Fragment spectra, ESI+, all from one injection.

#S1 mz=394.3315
81.0700; 0.03 C6H9+ | 88.0757; 0.02 C4H10NO+ | 93.0699; 0.02 C7H9+ | 95.0855; 0.02 C7H11+ | 98.0964; 0.18 C6H12N+ | 105.0699; 0.01 C8H9+ | 107.0855; 0.02 C8H11+ | 109.1012; 0.02 C8H13+ | 112.1120; 0.02 C7H14N+ | 114.0914; 0.02 C6H12NO+ | 116.1070; 0.09 C6H14NO+ | 119.0856; 0.02 C9H11+ | 121.1010; 0.02 C9H13+ | 127.0753; 0.02 C7H11O2+ | 133.1010; 0.02 C10H13+ | 135.0804; 0.02 C9H11O+ | 145.1011; 0.01 C11H13+ | 156.1383; 0.14 C9H18NO+ | 174.1488; 0.30 C9H20NO2+ | 261.2211; 0.02 C18H29O+ | 376.3210; 0.17 C24H42NO2+ | 394.3316; 1.00 C24H44NO3+ precursor
Annotation: Likely formula C24H43NO3 ([M+H]+, ion C24H44NO3+). RT 586 s.

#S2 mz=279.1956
81.0700; 0.11 C6H9+ | 93.0699; 0.10 C7H9+ | 95.0854; 0.14 C7H11+ | 107.0855; 0.12 C8H11+ | 119.0854; 0.13 C9H11+ | 121.1010; 0.12 C9H13+ | 133.1010; 0.12 C10H13+ | 145.1011; 0.28 C11H13+ | 159.1168; 0.28 C12H15+ | 173.1324; 0.12 C13H17+ | 191.1065; 0.16 C12H15O2+ | 201.1274; 0.10 | 201.1635; 0.25 C15H21+ | 205.1223; 0.16 C13H17O2+ | 205.1585; 0.17 C14H21O+ | 219.1379; 0.18 C14H19O2+ | 247.1331; 0.10 | 247.1692; 1.00 C16H23O2+ | 261.0908; 0.18 | 261.1485; 0.10 | 261.1848; 0.11 C17H25O2+ | 279.1953; 0.22 C17H27O3+ precursor
Annotation: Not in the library, but it fragments like Methyl jasmonate (CCC=CCC1C(=O)CCC1CC(=O)OC) offset by +54.0470 = +C4H6. 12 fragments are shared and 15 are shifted. Formula C17H26O3, [M+H]+. The scaffold is a hypothesis. RT 552 s.

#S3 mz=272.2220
81.0700; 0.16 C6H9+ | 93.0699; 0.09 C7H9+ | 95.0855; 0.20 C7H11+ | 107.0855; 0.11 C8H11+ | 109.1011; 0.18 C8H13+ | 121.1011; 0.14 C9H13+ | 127.1117; 0.36 C8H15O+ | 133.1010; 0.19 C10H13+ | 135.1168; 0.11 C10H15+ | 143.1066; 0.12 C8H15O2+ | 145.1012; 0.18 C11H13+ | 151.1117; 0.44 | 155.1066; 0.21 C9H15O2+ | 195.1379; 0.20 C12H19O2+ | 201.1628; 0.10 C15H21+ | 208.2057; 0.22 C14H26N+ | 216.1100; 0.13 | 219.1746; 0.09 C15H23O+ | 237.1848; 0.68 C15H25O2+ | 254.0817; 0.13 | 254.2114; 1.00 C15H28NO2+ | 255.1587; 0.11
Annotation: Ion formula C15H30NO3+; adduct and structure open. RT 532 s.

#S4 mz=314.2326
83.0856; 0.06 C6H11+ | 95.0854; 0.04 C7H11+ | 121.1010; 0.05 C9H13+ | 128.0705; 0.07 C6H10NO2+ | 130.0862; 1.00 C6H12NO2+ | 236.2008; 0.11 C15H26NO+ | 254.2116; 0.04 C15H28NO2+ | 296.2220; 0.51 C17H30NO3+ | 314.2322; 0.15 C17H32NO4+ precursor
Annotation: Ion formula C17H32NO4+; adduct and structure open. Likely class: Carboxylic acids and derivatives. RT 588 s.

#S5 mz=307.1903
81.0700; 0.40 C6H9+ | 93.0698; 0.28 C7H9+ | 95.0491; 0.25 C6H7O+ | 95.0855; 0.36 C7H11+ | 99.0440; 0.31 | 105.0699; 0.24 C8H9+ | 107.0855; 0.37 C8H11+ | 109.0648; 0.38 C7H9O+ | 109.1012; 0.33 | 119.0854; 0.39 C9H11+ | 121.1011; 0.29 C9H13+ | 123.0804; 0.25 C8H11O+ | 133.1012; 0.31 C10H13+ | 135.0803; 0.27 C9H11O+ | 145.1011; 0.31 C11H13+ | 147.1167; 0.24 C11H15+ | 159.1168; 0.26 | 189.1270; 0.27 C13H17O+ | 205.1220; 0.24 C13H17O2+ | 271.1692; 0.33 C18H23O2+ | 289.1795; 0.88 C18H25O3+ | 307.1894; 1.00 C18H27O4+ precursor
Annotation: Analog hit: Dihydroartemisinin | CC1CCC2C(C)C(O)OC3OC4(C)CCC1C32OO4 | [M+H-2H2O]+ | delta +58.0419 | +C3H6O. 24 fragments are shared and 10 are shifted. That gives C18H27O4+. The formula is firmer than the structure. RT 523 s.

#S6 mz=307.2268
81.0700; 0.08 C6H9+ | 93.0698; 0.08 C7H9+ | 95.0854; 0.08 C7H11+ | 105.0698; 0.09 C8H9+ | 107.0855; 0.11 C8H11+ | 109.0647; 0.13 C7H9O+ | 109.1011; 0.07 C8H13+ | 119.0855; 0.07 C9H11+ | 121.0647; 0.07 C8H9O+ | 121.1011; 0.06 C9H13+ | 133.1011; 0.06 C10H13+ | 135.0803; 0.07 C9H11O+ | 145.1011; 0.06 C11H13+ | 147.1166; 0.06 C11H15+ | 163.1116; 0.08 C11H15O+ | 165.1273; 0.10 | 229.1224; 0.14 | 251.1640; 0.06 | 261.2212; 0.19 C18H29O+ | 289.1816; 0.06 | 289.2159; 1.00 C19H29O2+ | 307.2263; 0.26 C19H31O3+ precursor
Annotation: Level 3: related to the [M+H]+ ion of 8-[3-oxo-2-[(E)-pent-2-enyl]cyclopenten-1-yl]octanoic acid, CCC=CCC1=C(CCCCCCCC(=O)O)CCC1=O, with +CH2 (+14.0157 Da). (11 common, 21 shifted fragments) That gives C19H30O3 ([M+H]+). The scaffold is a hypothesis. RT 536 s.

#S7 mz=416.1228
81.0699; 0.06 C6H9+ | 91.0578; 0.14 | 95.0855; 0.06 C7H11+ | 99.0441; 0.05 | 105.0698; 0.05 C8H9+ | 109.0648; 0.05 C7H9O+ | 109.1011; 0.06 | 119.0855; 0.06 C9H11+ | 121.1012; 0.06 | 133.1011; 0.06 C10H13+ | 145.1009; 0.05 C11H13+ | 149.0960; 0.05 C10H13O+ | 250.0744; 0.06 | 284.0251; 0.10 | 308.0613; 0.05 | 324.0932; 1.00 C21H11FN3+ | 353.2102; 0.05 | 359.0283; 0.18 | 381.2096; 0.06 | 398.1114; 0.27 C24H17FN3S+ | 399.2222; 0.07 | 416.1231; 0.14 C24H19FN3OS+ precursor
Annotation: Formula only (level 4): C24H18FN3OS, [M+H]+. RT 558 s.

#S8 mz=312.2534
81.0700; 0.26 C6H9+ | 83.0856; 0.11 C6H11+ | 93.0698; 0.14 C7H9+ | 95.0855; 0.43 C7H11+ | 99.0804; 0.90 C6H11O+ | 107.0856; 0.15 C8H11+ | 109.1012; 0.19 C8H13+ | 116.0706; 0.10 | 119.0857; 0.13 C9H11+ | 121.1011; 0.19 C9H13+ | 123.1167; 0.13 C9H15+ | 130.0862; 0.28 | 133.1012; 0.18 C10H13+ | 151.1484; 0.13 C11H19+ | 161.1326; 0.19 C12H17+ | 197.1534; 0.20 C12H21O2+ | 214.1800; 0.71 C12H24NO2+ | 215.1642; 1.00 C12H23O3+ | 277.1802; 0.19 | 277.2162; 0.49 C18H29O2+ | 295.1906; 0.10 | 295.2270; 0.19 C18H31O3+
Annotation: Ion formula C18H34NO3+; adduct and structure open. RT 575 s.

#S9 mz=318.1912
83.0492; 1.00 C5H7O+ | 101.0597; 0.50 C5H9O2+ | 183.1014; 0.21 C10H15O3+ | 201.1118; 0.10 C10H17O4+ | 282.2790; 0.09 | 300.2895; 0.08 | 301.1638; 0.04 C15H25O6+
Annotation: Best ion formula, uncertain: C15H28NO6+. RT 581 s.

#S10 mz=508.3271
81.0700; 0.07 C6H9+ | 83.0493; 1.00 C5H7O+ | 87.0441; 0.10 C4H7O2+ | 93.0699; 0.07 C7H9+ | 95.0856; 0.08 C7H11+ | 101.0597; 0.52 C5H9O2+ | 107.0855; 0.09 C8H11+ | 109.1012; 0.08 C8H13+ | 119.0856; 0.09 C9H11+ | 121.1010; 0.08 C9H13+ | 133.1010; 0.07 C10H13+ | 144.1017; 0.08 C7H14NO2+ | 145.1010; 0.07 C11H13+ | 147.1166; 0.07 C11H15+ | 159.1167; 0.07 C12H15+ | 169.0861; 0.23 C9H13O3+ | 183.1017; 0.18 C10H15O3+ | 187.0964; 0.14 C9H15O4+ | 236.1493; 0.86 C10H22NO5+ | 473.2603; 0.07 | 490.3176; 0.22 | 508.3276; 0.96 C28H46NO7+ precursor
Annotation: Ion formula C28H46NO7+; adduct and structure open. RT 541 s.

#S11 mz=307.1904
81.0700; 0.39 C6H9+ | 93.0699; 0.38 C7H9+ | 95.0854; 0.44 C7H11+ | 99.0440; 0.36 | 105.0699; 0.44 C8H9+ | 107.0854; 0.47 C8H11+ | 109.0648; 0.34 C7H9O+ | 109.1012; 0.78 C8H13+ | 119.0855; 0.51 C9H11+ | 121.1011; 0.36 C9H13+ | 133.1011; 0.51 C10H13+ | 145.1011; 0.43 C11H13+ | 159.1169; 0.33 C12H15+ | 175.1118; 0.44 C12H15O+ | 191.1429; 0.45 C13H19O+ | 219.1380; 0.71 C14H19O2+ | 234.1614; 0.41 | 247.1689; 0.35 C16H23O2+ | 261.1848; 0.33 C17H25O2+ | 271.1693; 0.46 C18H23O2+ | 289.1795; 0.85 C18H25O3+ | 307.1898; 1.00 C18H27O4+ precursor
Annotation: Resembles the [M+H]+ spectrum of parthenolide (C=C1C(=O)OC2C1CCC(C)=CCCC1(C)OC21, m/z 249.1485); the precursor differs by +C3H6O. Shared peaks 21, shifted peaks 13. Formula C18H26O4, [M+H]+. The formula is firmer than the structure. RT 560 s.

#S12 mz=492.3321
144.1019; 0.10 C7H14NO2+ | 236.1492; 1.00 C10H22NO5+ | 474.3213; 0.21 C28H44NO5+ | 492.3319; 0.56 C28H46NO6+ precursor
Annotation: LDGTS 18:5, C28H45NO6, [M+H]+; lyso-DGTS or lyso-DGTA betaine lipid by its class-specific fragments. RT 589 s.

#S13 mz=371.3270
81.0700; 0.05 C6H9+ | 93.0700; 0.04 C7H9+ | 95.0855; 0.06 C7H11+ | 107.0855; 0.06 C8H11+ | 109.1012; 0.06 C8H13+ | 119.0855; 0.05 C9H11+ | 121.1011; 0.05 C9H13+ | 133.1010; 0.05 C10H13+ | 268.2635; 1.00 C17H34NO+ | 353.2112; 0.04
Annotation: Ion formula C21H43N2O3+; adduct and structure open. Likely class: Carboxylic acids and derivatives. RT 578 s.

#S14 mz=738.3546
83.0492; 0.37 C5H7O+ | 87.0441; 0.19 C4H7O2+ | 101.0597; 0.09 C5H9O2+ | 155.0702; 1.00 C8H11O3+ | 169.0859; 0.19 C9H13O3+ | 173.0808; 0.16 C8H13O4+ | 191.0904; 0.04 C8H15O5+ | 241.1067; 0.10 C12H17O5+ | 255.1229; 0.07 C13H19O5+ | 259.1175; 0.15 C12H19O6+ | 273.1341; 0.06 C13H21O6+ | 278.2846; 0.04 C19H36N+ | 345.1540; 0.11 C16H25O8+ | 359.1705; 0.05 C17H27O8+
Annotation: Likely formula C33H52O17 ([M+NH4]+, ion C33H56NO17+). Likely class: Carboxylic acids and derivatives. RT 577 s.

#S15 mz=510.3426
81.0700; 0.08 C6H9+ | 93.0698; 0.07 C7H9+ | 95.0491; 0.08 C6H7O+ | 95.0856; 0.11 C7H11+ | 105.0699; 0.06 C8H9+ | 107.0855; 0.12 C8H11+ | 109.0647; 0.07 C7H9O+ | 109.1012; 0.10 C8H13+ | 119.0854; 0.08 C9H11+ | 121.1011; 0.07 C9H13+ | 123.0802; 0.08 C8H11O+ | 123.1167; 0.06 C9H15+ | 133.1011; 0.09 C10H13+ | 135.0805; 0.07 C9H11O+ | 144.1017; 0.10 C7H14NO2+ | 145.1010; 0.06 C11H13+ | 147.1167; 0.06 C11H15+ | 149.0961; 0.09 C10H13O+ | 159.1166; 0.06 C12H15+ | 236.1492; 0.95 C10H22NO5+ | 492.3323; 0.27 C28H46NO6+ | 510.3430; 1.00 C28H48NO7+ precursor
Annotation: Likely formula C28H47NO7 ([M+H]+, ion C28H48NO7+). RT 560 s.

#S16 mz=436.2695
81.0700; 0.23 C6H9+ | 83.0492; 1.00 C5H7O+ | 93.0699; 0.18 C7H9+ | 95.0491; 0.16 C6H7O+ | 95.0855; 0.29 C7H11+ | 101.0597; 0.62 C5H9O2+ | 107.0854; 0.22 C8H11+ | 109.1012; 0.27 C8H13+ | 115.0753; 0.25 C6H11O2+ | 119.0854; 0.20 C9H11+ | 121.1011; 0.22 C9H13+ | 133.1012; 0.19 C10H13+ | 135.0804; 0.16 C9H11O+ | 145.1011; 0.17 C11H13+ | 147.1166; 0.16 C11H15+ | 183.1014; 0.16 C10H15O3+ | 327.2320; 0.34 C22H31O2+ | 355.2274; 0.60 C23H31O3+ | 373.2383; 0.37 | 383.2214; 0.21 C24H31O4+ | 401.2329; 0.74 C24H33O5+ | 419.2511; 0.19
Annotation: Likely formula C24H34O6 ([M+NH4]+, ion C24H38NO6+). RT 572 s.
Chance of each structure for C24H34O6 [M+NH4]+: CC(C)C1=CC23CCC4C(C)(C(=O)O)CCCC4(C)C2CC1C(C(=O)O)C3C(=O)O, p=15%; CC(C)C1=CC23CCC4C(C)(C(=O)O)CCCC4(C)C2CC1C(OC=O)C3C(=O)O, p=4%; something else, p=81%

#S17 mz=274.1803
110.0601; 0.13 C6H8NO+ | 121.0647; 0.82 C8H9O+ | 131.0492; 0.04 C9H7O+ | 135.0439; 0.08 C8H7O2+ | 135.0804; 0.05 C9H11O+ | 158.0726; 0.14 C11H10O+• | 159.0804; 0.11 C11H11O+ | 160.0882; 0.07 | 166.1226; 0.24 C10H16NO+ | 173.0961; 0.58 C12H13O+ | 175.1117; 0.08 C12H15O+ | 192.1379; 0.03 C12H18NO+ | 201.0908; 0.15 C13H13O2+ | 274.1800; 1.00 C17H24NO2+ precursor
Annotation: Likely formula C17H23NO2 ([M+H]+, ion C17H24NO2+). Likely class: Phenol ethers. RT 573 s.
Chance of each structure for C17H23NO2 [M+H]+: 6-(4-methoxyphenyl)-N-(2-methylpropyl)hexa-2,4-dienamide, COc1ccc(CC=CC=CC(=O)NCC(C)C)cc1, p=43%; something else, p=57%

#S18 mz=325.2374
81.0700; 0.13 C6H9+ | 93.0699; 0.08 C7H9+ | 95.0855; 0.13 C7H11+ | 99.0804; 0.09 C6H11O+ | 105.0698; 0.08 C8H9+ | 107.0855; 0.11 C8H11+ | 109.0648; 0.18 C7H9O+ | 109.1011; 0.08 C8H13+ | 119.0855; 0.08 C9H11+ | 121.1011; 0.10 C9H13+ | 123.0803; 0.07 C8H11O+ | 133.1010; 0.07 C10H13+ | 135.0803; 0.07 C9H11O+ | 147.1167; 0.07 C11H15+ | 163.1117; 0.07 C11H15O+ | 165.1273; 0.28 C11H17O+ | 177.1273; 0.07 C12H17O+ | 181.1585; 0.08 C12H21O+ | 251.1639; 0.09 C15H23O3+ | 261.2212; 0.21 C18H29O+ | 289.2159; 1.00 C19H29O2+ | 307.2265; 0.92 C19H31O3+
Annotation: Likely formula C19H32O4 ([M+H]+, ion C19H33O4+). RT 536 s.

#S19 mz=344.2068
81.0700; 0.15 C6H9+ | 83.0129; 0.10 C4H3O2+ | 85.0285; 0.10 C4H5O2+ | 87.0442; 0.10 C4H7O2+ | 93.0699; 0.07 C7H9+ | 95.0856; 0.15 C7H11+ | 99.0442; 0.08 C5H7O2+ | 100.0393; 0.26 C4H6NO2+ | 107.0855; 0.08 C8H11+ | 109.1014; 0.08 C8H13+ | 115.0390; 1.00 C5H7O3+ | 119.0854; 0.06 C9H11+ | 121.1013; 0.08 C9H13+ | 132.0655; 0.07 C5H10NO3+ | 133.1011; 0.06 C10H13+ | 149.1325; 0.18 C11H17+ | 167.1432; 0.07 C11H19O+ | 195.1381; 0.07 C12H19O2+ | 230.1753; 0.15 C12H24NO3+ | 240.1599; 0.09 C13H22NO3+ | 284.1865; 0.06 | 312.1830; 0.10
Annotation: Ion formula C17H30NO6+; adduct and structure open. RT 551 s.

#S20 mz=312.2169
81.0700; 0.06 C6H9+ | 95.0855; 0.09 C7H11+ | 114.0550; 0.16 C5H8NO2+ | 116.0705; 1.00 C5H10NO2+ | 221.1172; 0.06 | 294.2065; 0.55 C17H28NO3+ | 312.2176; 0.14 C17H30NO4+ precursor
Annotation: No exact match. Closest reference: 3-hydroxydecanoyl proline, CCCCCCCC(O)CC(=O)N1CCCC1C(=O)O ([M+H]+ 286.2013), shifted by +26.0157 (+C2H2). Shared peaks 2, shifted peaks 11. Likely C17H29NO4, observed as [M+H]+. Probably C2H2 more (two carbons and a double bond); the site is not known. The scaffold is a hypothesis. RT 561 s.

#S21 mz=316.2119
81.0700; 0.15 C6H9+ | 83.0856; 0.07 C6H11+ | 86.0601; 0.04 C4H8NO+ | 93.0699; 0.10 C7H9+ | 95.0855; 0.15 C7H11+ | 102.0549; 0.31 C4H8NO2+ | 104.0705; 1.00 C4H10NO2+ | 107.0490; 0.04 C7H7O+ | 107.0854; 0.07 C8H11+ | 109.1011; 0.04 C8H13+ | 121.1011; 0.04 C9H13+ | 137.1323; 0.05 C10H17+ | 149.1324; 0.27 C11H17+ | 155.1430; 0.04 C10H19O+ | 167.1430; 0.13 C11H19O+ | 177.1273; 0.07 | 194.1537; 0.06 C12H20NO+ | 220.1696; 0.07 C14H22NO+ | 238.1801; 0.09 C14H24NO2+ | 256.1906; 0.72 C14H26NO3+ | 284.1855; 0.18 C15H26NO4+ | 316.2121; 0.12 C16H30NO5+ precursor
Annotation: Likely formula C16H29NO5 ([M+H]+, ion C16H30NO5+). Likely class: Carboxylic acids and derivatives. RT 565 s.

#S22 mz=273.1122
111.0803; 0.07 C7H11O+ | 119.0491; 0.34 C8H7O+ | 135.0803; 0.07 C9H11O+ | 145.1011; 0.07 C11H13+ | 157.1011; 0.13 C12H13+ | 161.0960; 0.07 C11H13O+ | 171.1167; 0.19 C13H15+ | 175.1116; 0.17 C12H15O+ | 185.0960; 0.12 C13H13O+ | 189.1272; 0.61 C13H17O+ | 191.1428; 0.13 | 197.1322; 0.07 | 199.1115; 0.10 C14H15O+ | 213.1635; 0.14 | 215.1430; 0.15 | 231.1394; 0.09 | 231.1742; 0.39 | 237.1638; 0.09 | 255.1017; 0.08 C16H15O3+ | 255.1742; 0.40 | 258.0886; 0.08 C15H14O4+• | 273.1123; 1.00 C16H17O4+ precursor
Annotation: Ion formula C16H17O4+; adduct and structure open. RT 564 s.

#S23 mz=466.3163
81.0700; 0.20 C6H9+ | 93.0700; 0.23 C7H9+ | 95.0491; 0.18 C6H7O+ | 95.0855; 0.28 C7H11+ | 105.0698; 0.18 C8H9+ | 107.0855; 0.31 C8H11+ | 109.0648; 0.21 C7H9O+ | 109.1012; 0.26 C8H13+ | 119.0856; 0.23 C9H11+ | 121.1010; 0.27 C9H13+ | 123.0803; 0.22 C8H11O+ | 133.1010; 0.24 C10H13+ | 135.0804; 0.19 C9H11O+ | 145.1009; 0.19 C11H13+ | 147.1167; 0.21 C11H15+ | 149.0961; 0.19 C10H13O+ | 159.1166; 0.19 C12H15+ | 236.1493; 1.00 C10H22NO5+ | 431.2488; 0.28 | 448.3070; 0.36 | 449.2108; 0.20 | 466.3181; 0.95 C26H44NO6+ precursor
Annotation: Ion formula C26H44NO6+; adduct and structure open. RT 563 s.

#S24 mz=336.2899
81.0700; 0.03 C6H9+ | 98.0964; 0.36 C6H12N+ | 109.1011; 0.02 C8H13+ | 116.1069; 0.51 C6H14NO+ | 165.1271; 0.03 C11H17O+ | 301.1797; 0.03 | 301.2160; 0.02 | 318.2787; 0.07 C21H36NO+ | 319.1902; 0.03 | 336.2896; 1.00 C21H38NO2+ precursor
Annotation: Likely formula C21H37NO2 ([M+H]+, ion C21H38NO2+). RT 577 s.

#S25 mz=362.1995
81.0700; 0.16 C6H9+ | 83.0857; 0.06 C6H11+ | 93.0699; 0.10 C7H9+ | 95.0855; 0.14 C7H11+ | 104.0528; 1.00 C4H10NS+ | 107.0855; 0.10 C8H11+ | 109.1013; 0.07 C8H13+ | 119.0854; 0.05 C9H11+ | 121.1011; 0.07 C9H13+ | 133.0317; 0.29 C5H9O2S+ | 149.1324; 0.19 C11H17+ | 150.0583; 0.53 C5H12NO2S+ | 167.1430; 0.09 C11H19O+ | 177.1271; 0.06 C12H17O+ | 194.1537; 0.10 C12H20NO+ | 268.1906; 0.19 C15H26NO3+ | 314.1959; 0.21 C16H28NO5+ | 316.1941; 0.42 C16H30NO3S+ | 344.1898; 0.06 C17H30NO4S+ | 345.1692; 0.06 | 345.2071; 0.07 | 362.2003; 0.11 C17H32NO5S+ precursor
Annotation: Likely formula C17H31NO5S ([M+H]+, ion C17H32NO5S+). Likely class: Carboxylic acids and derivatives. RT 567 s.

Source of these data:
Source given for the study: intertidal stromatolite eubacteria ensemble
Mass spectrometer: Q Exactive
Preparation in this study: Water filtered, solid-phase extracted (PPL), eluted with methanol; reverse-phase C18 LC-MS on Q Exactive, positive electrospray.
Material: pool water (dissolved organic matter)
Setting: stromatolite barrage pool
Method: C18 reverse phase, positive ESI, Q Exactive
Site: S2
Title: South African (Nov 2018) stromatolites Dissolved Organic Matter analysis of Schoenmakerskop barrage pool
